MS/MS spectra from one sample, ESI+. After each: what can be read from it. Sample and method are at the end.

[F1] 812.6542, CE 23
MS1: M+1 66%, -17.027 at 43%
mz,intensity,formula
184.0733,993,C5H15NO4P+
207.9981,999,
236.8689,72,
316.8362,62,
412.6694,61,
445.3572,57,
595.4268,69,
605.5495,280,C39H73O4+
627.5336,246,
721.5674,68,
725.5158,157,
778.5791,81,
782.5905,75,
-> Precursor ion composition C47H91NO7P+; no structure assigned. Retention 10.5 min.

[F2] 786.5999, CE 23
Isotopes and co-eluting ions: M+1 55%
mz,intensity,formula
143.0845,44,C11H11+
184.0735,999,C5H15NO4P+
471.3377,41,
489.6641,40,
786.5988,296,C44H85NO8P+ (precursor)
-> [M+H]+ of PC 36:2, C44H84NO8P (rule-based lipid annotation). Retention 11.3 min.

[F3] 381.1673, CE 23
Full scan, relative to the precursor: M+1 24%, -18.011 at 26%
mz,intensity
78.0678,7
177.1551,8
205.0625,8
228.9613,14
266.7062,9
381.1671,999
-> No confident match or formula. Retention 11.0 min.

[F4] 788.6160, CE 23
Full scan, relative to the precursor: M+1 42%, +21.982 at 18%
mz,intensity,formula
184.0733,999,C5H15NO4P+
603.5353,41,C39H71O4+
788.6127,245,C44H87NO8P+ (precursor)
-> Fragments are those of a phosphatidylcholine. Mass fits PC 36:1, C44H86NO8P, as [M+H]+. Retention 10.5 min.

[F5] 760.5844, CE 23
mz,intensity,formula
184.0734,999,C5H15NO4P+
202.0780,73,
281.0519,48,
299.0615,119,
300.0635,47,
301.0603,66,
355.0711,44,
357.0693,42,
361.0269,41,
417.0355,57,
429.0890,43,
430.0896,47,
431.0852,73,
505.1064,91,
760.5816,143,C42H83NO8P+ (precursor)
-> C42H83NO8P+; most likely C42H82NO8P as [M+H]+. No structure assigned. Likely class: Glycerophospholipids. Retention 10.7 min.

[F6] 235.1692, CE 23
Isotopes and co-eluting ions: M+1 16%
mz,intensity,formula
89.9480,10,
91.8770,9,
135.0806,27,C9H11O+
169.0078,8,
179.1066,14,C11H15O2+ (C4H8 lost)
235.1691,999,C15H23O2+ (precursor)
-> Composition C15H23O2+; not identified further. Retention 11.1 min.

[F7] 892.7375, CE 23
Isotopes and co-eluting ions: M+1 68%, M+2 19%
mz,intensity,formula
261.2209,115,C18H29O+
595.4716,494,C39H63O4+
597.4868,999,C39H65O4+
875.7109,44,C57H95O6+ (NH3 lost)
-> Lipid: TG 54:8 (C57H94O6, [M+NH4]+). Retention 10.9 min.

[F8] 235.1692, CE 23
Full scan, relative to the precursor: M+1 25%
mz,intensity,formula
57.9343,12,
61.9080,12,
135.0805,38,C9H11O+
227.9274,13,
235.1691,999,C15H23O2+ (precursor)
-> Composition C15H23O2+; not identified further. Retention 10.4 min.
Possible structures for C15H22O2 [M+H]+ (probability): 2-(3-hydroxy-4-methylphenyl)-6-methylheptan-4-one, Cc1ccc(C(C)CC(=O)CC(C)C)cc1O: 13% | not listed: 87%

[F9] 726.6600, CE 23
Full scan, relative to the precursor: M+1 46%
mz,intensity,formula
383.3508,50,C24H47O3+
425.3621,767,C26H49O4+
453.3938,166,C28H53O4+
481.4245,166,C30H57O4+
509.4561,529,C32H61O4+
537.4874,999,C34H65O4+
538.4925,44,
565.5190,498,C36H69O4+
-> Best ion formula, uncertain: C44H88NO6+. Retention 10.3 min.

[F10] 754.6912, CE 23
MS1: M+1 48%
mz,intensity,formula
102.1279,260,
132.9394,50,
136.1463,53,
136.9913,58,
144.0158,58,
146.9823,58,
178.1633,59,
198.0946,59,
202.0892,122,
293.2864,61,
299.1147,70,
453.3932,999,C28H53O4+
481.4246,530,C30H57O4+
509.4555,817,C32H61O4+
537.4869,907,C34H65O4+
565.5185,788,C36H69O4+
593.5482,317,
-> Composition C46H92NO6+; not identified further. Likely class: Glycerolipids. Retention 10.6 min.

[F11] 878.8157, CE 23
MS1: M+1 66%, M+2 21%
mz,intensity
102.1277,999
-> Composition C55H108NO6+; not identified further. Likely class: Glycerolipids. Retention 11.3 min.

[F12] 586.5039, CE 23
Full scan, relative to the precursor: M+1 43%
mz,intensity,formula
66.0489,325,
71.0854,294,C5H11+
89.0598,999,
107.0251,294,
128.1673,259,
133.0859,973,
164.0923,242,C6H14NO4+
177.1124,302,
189.1434,266,
269.7151,275,
397.3314,914,C24H45O4+
425.3610,589,
569.4254,555,
-> Composition C34H68NO6+; not identified further. Likely class: Glycerolipids. Retention 11.2 min.

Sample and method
Organism: Homo sapiens
Acquired on: Thermo Orbitrap Exploris 240
Material: cultured fibroblast cells
Treatment: mock infection
Strain: HFF-hTERT fibroblasts
Time: 48 hours post infection
Run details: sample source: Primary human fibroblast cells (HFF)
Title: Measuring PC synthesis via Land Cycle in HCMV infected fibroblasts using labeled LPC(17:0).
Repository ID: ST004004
